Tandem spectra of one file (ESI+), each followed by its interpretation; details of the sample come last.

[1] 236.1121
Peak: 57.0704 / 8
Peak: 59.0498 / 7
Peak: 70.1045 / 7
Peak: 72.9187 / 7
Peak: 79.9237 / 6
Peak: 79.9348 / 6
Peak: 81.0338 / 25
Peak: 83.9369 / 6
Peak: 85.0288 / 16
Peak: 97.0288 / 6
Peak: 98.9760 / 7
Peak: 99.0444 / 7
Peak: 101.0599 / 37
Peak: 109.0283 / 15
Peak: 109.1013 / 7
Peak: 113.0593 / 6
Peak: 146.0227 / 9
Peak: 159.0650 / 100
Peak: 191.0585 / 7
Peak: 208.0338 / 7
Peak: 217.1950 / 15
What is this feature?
The ion is C9H18NO6+. RT = 1.5 min.
Peak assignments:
- m/z 57.0704 C4H9+
- m/z 59.0498 C3H7O+
- m/z 81.0338 C5H5O+
- m/z 85.0288 C4H5O2+
- m/z 97.0288 C5H5O2+
- m/z 99.0444 C5H7O2+
- m/z 101.0599 C5H9O2+
- m/z 109.0283 C6H5O2+
- m/z 109.1013 C8H13+
- m/z 113.0593 C6H9O2+
- m/z 159.0650 C7H11O4+
Structure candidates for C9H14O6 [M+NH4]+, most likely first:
- 29% triacetin, CC(=O)OCC(COC(C)=O)OC(C)=O
- 3% COC(=CC(=O)O)C(OC)C(C=O)OC (in silico)
- 68% not listed

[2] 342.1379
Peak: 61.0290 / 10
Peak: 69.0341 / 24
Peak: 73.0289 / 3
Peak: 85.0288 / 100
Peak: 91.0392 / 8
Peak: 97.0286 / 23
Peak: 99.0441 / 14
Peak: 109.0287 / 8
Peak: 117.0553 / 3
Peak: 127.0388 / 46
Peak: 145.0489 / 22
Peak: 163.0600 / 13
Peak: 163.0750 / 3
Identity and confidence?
Likely formula C12H20O10 ([M+NH4]+, ion C12H24NO10+). RT = 1.6 min.
Peak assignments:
- m/z 61.0290 C2H5O2+
- m/z 69.0341 C4H5O+
- m/z 85.0288 C4H5O2+
- m/z 91.0392 C3H7O3+
- m/z 97.0286 C5H5O2+
- m/z 99.0441 C5H7O2+
- m/z 109.0287 C6H5O2+
- m/z 127.0388 C6H7O3+
- m/z 145.0489 C6H9O4+
- m/z 163.0600 C6H11O5+
Structure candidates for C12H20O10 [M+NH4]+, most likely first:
- 11% bis-fructose 2',1:2,1'-dianhydride, OCC1OC2(COC3(CO2)OC(CO)C(O)C3O)C(O)C1O
- 10% OCC1OC(O)C(O)C(O)C1OC1OC2COC(C2O)C1O
- 10% OCC1OC2OCC3(OCC(O)C(O)C3O)OC2C(O)C1O
- 10% OCC1OC2OC3C(OC(CO)C(O)C3O)OC2C(O)C1O
- 9% OCC1OC2OCC3(OC(CO)C(O)C3O)OC2C(O)C1O
- 50% not listed

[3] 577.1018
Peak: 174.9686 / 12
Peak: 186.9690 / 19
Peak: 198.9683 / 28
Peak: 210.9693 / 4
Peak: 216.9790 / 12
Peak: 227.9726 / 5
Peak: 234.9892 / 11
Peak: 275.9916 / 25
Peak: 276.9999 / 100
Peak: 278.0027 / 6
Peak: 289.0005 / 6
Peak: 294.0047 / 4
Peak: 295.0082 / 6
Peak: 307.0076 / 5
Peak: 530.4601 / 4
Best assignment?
No confident match or formula. RT = 1.6 min

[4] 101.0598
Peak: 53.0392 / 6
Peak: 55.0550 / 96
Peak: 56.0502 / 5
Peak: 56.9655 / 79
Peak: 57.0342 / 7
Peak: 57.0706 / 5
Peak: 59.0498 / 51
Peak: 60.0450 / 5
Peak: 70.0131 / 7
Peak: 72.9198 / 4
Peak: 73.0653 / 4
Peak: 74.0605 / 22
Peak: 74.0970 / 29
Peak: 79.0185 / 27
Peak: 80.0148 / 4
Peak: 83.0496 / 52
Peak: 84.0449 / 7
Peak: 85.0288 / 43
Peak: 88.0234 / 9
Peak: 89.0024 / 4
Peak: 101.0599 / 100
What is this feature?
Likely formula C5H8O2 ([M+H]+, ion C5H9O2+). RT = 1.7 min.
Peak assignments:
- m/z 53.0392 C4H5+
- m/z 55.0550 C4H7+
- m/z 57.0342 C3H5O+
- m/z 57.0706 C4H9+
- m/z 59.0498 C3H7O+
- m/z 73.0653 C4H9O+
- m/z 83.0496 C5H7O+
- m/z 85.0288 C4H5O2+
- m/z 101.0599 C5H9O2+ precursor
Structure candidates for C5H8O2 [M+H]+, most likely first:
- 19% Acetylacetone, CC(=O)CC(C)=O
- 10% 4-Oxopentanal, CC(=O)CCC=O
- 9% Glutaraldehyde, O=CCCCC=O
- 62% not listed

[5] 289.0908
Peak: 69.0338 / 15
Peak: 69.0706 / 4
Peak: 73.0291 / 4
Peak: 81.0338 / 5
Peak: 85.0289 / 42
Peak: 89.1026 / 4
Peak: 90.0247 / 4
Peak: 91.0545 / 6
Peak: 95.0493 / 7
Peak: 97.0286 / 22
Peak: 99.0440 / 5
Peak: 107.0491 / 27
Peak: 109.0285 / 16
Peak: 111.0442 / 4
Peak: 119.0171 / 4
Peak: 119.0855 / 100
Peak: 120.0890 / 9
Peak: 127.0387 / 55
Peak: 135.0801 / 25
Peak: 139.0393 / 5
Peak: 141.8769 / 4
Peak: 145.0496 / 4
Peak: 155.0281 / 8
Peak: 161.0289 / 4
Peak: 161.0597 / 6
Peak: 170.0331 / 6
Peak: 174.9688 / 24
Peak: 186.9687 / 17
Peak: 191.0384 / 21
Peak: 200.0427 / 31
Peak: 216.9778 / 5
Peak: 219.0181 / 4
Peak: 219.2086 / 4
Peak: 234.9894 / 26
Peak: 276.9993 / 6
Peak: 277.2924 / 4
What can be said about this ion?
The ion is C12H17O8+. RT = 1.7 min.
Peak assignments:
- m/z 69.0338 C4H5O+
- m/z 69.0706 C5H9+
- m/z 73.0291 C3H5O2+
- m/z 81.0338 C5H5O+
- m/z 85.0289 C4H5O2+
- m/z 91.0545 C7H7+
- m/z 95.0493 C6H7O+
- m/z 97.0286 C5H5O2+
- m/z 99.0440 C5H7O2+
- m/z 107.0491 C7H7O+
- m/z 109.0285 C6H5O2+
- m/z 111.0442 C6H7O2+
- m/z 119.0855 C9H11+
- m/z 127.0387 C6H7O3+
- m/z 135.0801 C9H11O+
- m/z 139.0393 C7H7O3+
- m/z 161.0597 C10H9O2+

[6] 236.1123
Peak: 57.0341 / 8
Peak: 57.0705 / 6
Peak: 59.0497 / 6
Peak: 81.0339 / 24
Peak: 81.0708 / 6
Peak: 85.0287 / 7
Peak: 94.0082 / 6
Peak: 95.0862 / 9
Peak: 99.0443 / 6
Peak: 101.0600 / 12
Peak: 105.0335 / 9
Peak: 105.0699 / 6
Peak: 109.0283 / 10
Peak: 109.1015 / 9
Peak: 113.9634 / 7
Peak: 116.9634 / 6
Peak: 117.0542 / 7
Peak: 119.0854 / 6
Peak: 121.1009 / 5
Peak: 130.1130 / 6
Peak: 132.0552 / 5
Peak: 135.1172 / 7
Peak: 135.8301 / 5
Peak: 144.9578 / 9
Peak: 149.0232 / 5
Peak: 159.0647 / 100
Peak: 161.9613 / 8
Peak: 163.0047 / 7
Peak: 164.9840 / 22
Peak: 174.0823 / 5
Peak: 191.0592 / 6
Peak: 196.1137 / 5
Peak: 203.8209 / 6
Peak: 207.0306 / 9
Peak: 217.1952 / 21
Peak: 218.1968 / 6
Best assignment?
The ion is C9H18NO6+. RT = 1.7 min.
Peak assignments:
- m/z 57.0341 C3H5O+
- m/z 57.0705 C4H9+
- m/z 59.0497 C3H7O+
- m/z 81.0339 C5H5O+
- m/z 81.0708 C6H9+
- m/z 85.0287 C4H5O2+
- m/z 95.0862 C7H11+
- m/z 99.0443 C5H7O2+
- m/z 101.0600 C5H9O2+
- m/z 105.0335 C7H5O+
- m/z 105.0699 C8H9+
- m/z 109.0283 C6H5O2+
- m/z 109.1015 C8H13+
- m/z 117.0542 C5H9O3+
- m/z 159.0647 C7H11O4+
Structure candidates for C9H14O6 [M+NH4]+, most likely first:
- 26% triacetin, CC(=O)OCC(COC(C)=O)OC(C)=O
- 74% not listed

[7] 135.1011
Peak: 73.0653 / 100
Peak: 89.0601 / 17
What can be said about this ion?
The ion is C6H15O3+. Class: Organooxygen compounds. RT = 1.8 min.
Peak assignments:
- m/z 73.0653 C4H9O+
- m/z 89.0601 C4H9O2+

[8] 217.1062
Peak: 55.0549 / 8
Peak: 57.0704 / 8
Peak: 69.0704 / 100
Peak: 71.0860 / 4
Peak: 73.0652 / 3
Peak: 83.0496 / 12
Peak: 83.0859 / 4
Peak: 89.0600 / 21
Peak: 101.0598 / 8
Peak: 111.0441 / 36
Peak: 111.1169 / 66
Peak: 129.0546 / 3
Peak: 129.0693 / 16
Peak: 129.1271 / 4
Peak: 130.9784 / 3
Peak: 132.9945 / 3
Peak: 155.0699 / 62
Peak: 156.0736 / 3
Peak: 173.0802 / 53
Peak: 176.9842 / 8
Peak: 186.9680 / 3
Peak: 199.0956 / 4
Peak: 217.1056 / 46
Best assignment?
Likely formula C10H16O5 ([M+H]+, ion C10H17O5+). RT = 1.8 min.
Peak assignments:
- m/z 55.0549 C4H7+
- m/z 57.0704 C4H9+
- m/z 69.0704 C5H9+
- m/z 83.0496 C5H7O+
- m/z 89.0600 C4H9O2+
- m/z 101.0598 C5H9O2+
- m/z 111.0441 C6H7O2+
- m/z 111.1169 C8H15+
- m/z 129.1271 C8H17O+
- m/z 155.0699 C8H11O3+
- m/z 173.0802 C8H13O4+
- m/z 217.1056 C10H17O5+ precursor
Structure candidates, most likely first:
- 30% Lactone G (AA-DEG), O=C1CCCCC(=O)OCCOCCO1 as [M+H]+
- 10% bis(2-hydroxyethyl) hexanedioate, O=C(CCCCC(=O)OCCO)OCCO as [M+H-H2O]+
- 3% 6-[2-(2-hydroxyethoxy)ethoxy]-6-oxohexanoic acid, O=C(O)CCCCC(=O)OCCOCCO as [M+H-H2O]+
- 57% not listed

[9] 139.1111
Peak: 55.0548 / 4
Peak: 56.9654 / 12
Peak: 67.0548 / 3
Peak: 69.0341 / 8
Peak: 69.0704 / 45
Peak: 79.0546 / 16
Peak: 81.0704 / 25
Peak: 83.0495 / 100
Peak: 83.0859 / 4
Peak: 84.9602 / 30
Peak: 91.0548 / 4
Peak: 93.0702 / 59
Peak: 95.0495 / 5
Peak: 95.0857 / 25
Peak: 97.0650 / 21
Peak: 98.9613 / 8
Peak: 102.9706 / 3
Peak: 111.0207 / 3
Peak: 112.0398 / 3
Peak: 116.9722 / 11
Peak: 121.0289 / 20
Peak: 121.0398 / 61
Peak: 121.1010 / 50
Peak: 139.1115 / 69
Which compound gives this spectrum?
The ion is C9H15O+. RT = 1.8 min.
Peak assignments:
- m/z 69.0341 C4H5O+
- m/z 69.0704 C5H9+
- m/z 79.0546 C6H7+
- m/z 81.0704 C6H9+
- m/z 83.0495 C5H7O+
- m/z 93.0702 C7H9+
- m/z 95.0495 C6H7O+
- m/z 95.0857 C7H11+
- m/z 97.0650 C6H9O+
- m/z 121.1010 C9H13+
- m/z 139.1115 C9H15O+ precursor

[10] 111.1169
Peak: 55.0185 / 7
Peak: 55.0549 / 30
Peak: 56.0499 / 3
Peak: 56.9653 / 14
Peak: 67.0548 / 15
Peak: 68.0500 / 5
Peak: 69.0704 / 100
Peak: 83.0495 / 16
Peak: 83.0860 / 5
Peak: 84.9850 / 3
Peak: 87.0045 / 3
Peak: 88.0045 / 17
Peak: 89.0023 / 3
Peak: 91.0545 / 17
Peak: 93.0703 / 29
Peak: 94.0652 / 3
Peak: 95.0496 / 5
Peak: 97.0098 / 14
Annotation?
The ion is C8H15+. RT = 1.8 min.
Peak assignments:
- m/z 55.0549 C4H7+
- m/z 67.0548 C5H7+
- m/z 69.0704 C5H9+
- m/z 83.0860 C6H11+

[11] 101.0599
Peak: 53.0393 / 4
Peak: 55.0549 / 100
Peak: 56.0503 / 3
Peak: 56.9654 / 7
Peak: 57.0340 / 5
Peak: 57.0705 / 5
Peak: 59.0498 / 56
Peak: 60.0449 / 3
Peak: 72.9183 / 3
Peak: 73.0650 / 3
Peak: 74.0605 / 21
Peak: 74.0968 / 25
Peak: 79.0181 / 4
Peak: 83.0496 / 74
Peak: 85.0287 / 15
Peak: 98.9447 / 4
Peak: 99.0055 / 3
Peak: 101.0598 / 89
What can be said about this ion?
Likely formula C5H8O2 ([M+H]+, ion C5H9O2+). RT = 1.8 min.
Peak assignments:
- m/z 53.0393 C4H5+
- m/z 55.0549 C4H7+
- m/z 57.0340 C3H5O+
- m/z 57.0705 C4H9+
- m/z 59.0498 C3H7O+
- m/z 83.0496 C5H7O+
- m/z 85.0287 C4H5O2+
- m/z 101.0598 C5H9O2+ precursor
Structure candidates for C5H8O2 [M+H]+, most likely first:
- 35% Acetylacetone, CC(=O)CC(C)=O
- 10% 4-Oxopentanal, CC(=O)CCC=O
- 9% Glutaraldehyde, O=CCCCC=O
- 46% not listed

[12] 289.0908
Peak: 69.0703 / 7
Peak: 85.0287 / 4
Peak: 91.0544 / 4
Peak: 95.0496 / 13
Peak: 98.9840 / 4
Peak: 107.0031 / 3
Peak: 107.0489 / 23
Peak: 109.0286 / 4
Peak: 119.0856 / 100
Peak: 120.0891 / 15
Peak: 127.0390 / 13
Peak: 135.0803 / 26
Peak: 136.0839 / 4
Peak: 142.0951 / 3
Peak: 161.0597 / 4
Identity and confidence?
Likely formula C12H16O8 ([M+H]+, ion C12H17O8+). RT = 1.9 min.
Peak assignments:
- m/z 69.0703 C5H9+
- m/z 85.0287 C4H5O2+
- m/z 91.0544 C7H7+
- m/z 95.0496 C6H7O+
- m/z 107.0489 C7H7O+
- m/z 119.0856 C9H11+
- m/z 127.0390 C6H7O3+
- m/z 135.0803 C9H11O+

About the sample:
The study covers: Bacteria, Fungi
MS platform: Q Exactive Plus
Material: building material coupon swab
Setting: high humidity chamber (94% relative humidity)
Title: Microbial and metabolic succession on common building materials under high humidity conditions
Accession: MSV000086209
